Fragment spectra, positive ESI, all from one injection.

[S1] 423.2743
  95.086	21 C7H11+
  159.117	19 C12H15+
  169.087	20
  243.138	21
  323.238	29 C23H31O+
  333.222	39 C24H29O+ (H10O5 lost)
  341.248	24 C23H33O2+ (CH6O4 lost)
  351.233	100 C24H31O2+ (H8O4 lost)
  369.243	67 C24H33O3+ (3 H2O lost)
  387.254	30 C24H35O4+ (2 H2O lost)
Interpretation: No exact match. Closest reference: 3-alpha-7-beta-12-keto, CC(CCC(=O)O)C1CCC2C3C(O)CC4CC(O)CCC4(C)C3CC(=O)C12C ([M+H]+ 407.2792), shifted by +15.9949 (+O). Formula C24H38O6, [M+H]+. The formula is firmer than the structure. RT 12.1 min.

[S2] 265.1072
  107.086	15 C8H11+
  117.070	13 C9H9+
  145.065	33 C10H9O+
  173.060	100 C11H9O2+ (C3H8O3 lost)
  190.063	31 C11H10O3+•
  201.128	12
  203.071	12 C12H11O3+ (C2H6O2 lost)
  205.087	55 C12H13O3+ (C2H4O2 lost)
  217.086	40 C13H13O3+ (CH4O2 lost)
  247.133	13
Interpretation: Ion formula C14H17O5+; adduct and structure open. RT 12.1 min.

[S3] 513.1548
  86.097	3
  95.050	4 C6H7O+
  107.050	8 C7H7O+
  123.044	47 C7H7O2+
  135.044	4
  137.024	3
  163.039	32 C9H7O3+
  229.086	2
  257.081	100 C15H13O4+
  414.271	2
Interpretation: Ion formula C30H25O8+; adduct and structure open. Class: Isoflavonoids. RT 12.0 min.

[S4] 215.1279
  57.034	14 C3H5O+
  95.086	20 C7H11+
  97.065	70 C6H9O+
  99.045	100 C5H7O2+
  109.102	20 C8H13+
  123.081	86 C8H11O+ (C3H8O3 lost)
  133.101	17 C10H13+ (CH6O4 lost)
  151.112	34 C10H15O+ (CH2O2 + H2O lost)
  178.168	40
  179.171	15
Interpretation: C11H19O4+; most likely C11H18O4 as [M+H]+. No structure assigned. RT 12.1 min.

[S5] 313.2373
  67.055	32 C5H7+
  81.071	56 C6H9+
  93.071	50 C7H9+
  95.086	57 C7H11+
  107.086	45 C8H11+
  109.102	34 C8H13+
  111.081	27 C7H11O+
  121.102	100 C9H13+
  123.081	53 C8H11O+
  135.117	61 C10H15+
Interpretation: Ion formula C18H33O4+; adduct and structure open. RT 12.0 min.

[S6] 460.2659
  84.045	10 C4H6NO+
  86.097	100 C5H12N+
  102.055	19 C4H8NO2+
  120.066	39 C4H10NO3+
  174.113	12 C8H16NO3+
  184.170	47 C11H22NO+
  185.093	9 C8H13N2O3+
  212.165	20 C12H22NO2+
  213.087	35 C9H13N2O4+
  231.098	61 C9H15N2O5+
Interpretation: Ion formula C21H38N3O8+; adduct and structure open. RT 12.0 min.

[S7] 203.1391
  55.055	16 C4H7+
  69.071	100 C5H9+
  81.071	16 C6H9+
  93.070	12 C7H9+
  95.086	14 C7H11+
  97.102	19 C7H13+
  111.117	45 C8H15+ (CH4N2O3 lost)
  121.102	29
  139.112	44
  186.113	55 C9H16NO3+ (NH3 lost)
Interpretation: Ion formula C9H19N2O3+; adduct and structure open. RT 12.1 min.

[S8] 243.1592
  81.071	35 C6H9+
  93.070	42 C7H9+
  95.086	33 C7H11+
  97.065	36 C6H9O+
  107.086	36 C8H11+
  109.102	34 C8H13+
  123.117	42 C9H15+
  133.101	33 C10H13+
  165.128	43 C11H17O+ (C2H6O3 lost)
  183.138	100 C11H19O2+ (C2H4O2 lost)
Interpretation: Ion formula probably C13H23O4+. RT 12.0 min.

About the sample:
Sample origin: Mus musculus
Acquired on: Q-Exactive
Study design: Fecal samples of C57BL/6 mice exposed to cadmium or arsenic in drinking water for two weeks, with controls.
Medium: drinking water
Strain: C57BL/6
Method: nanoLC Q-Exactive positive DDA
Time: 2 weeks exposure
Material: feces
Study: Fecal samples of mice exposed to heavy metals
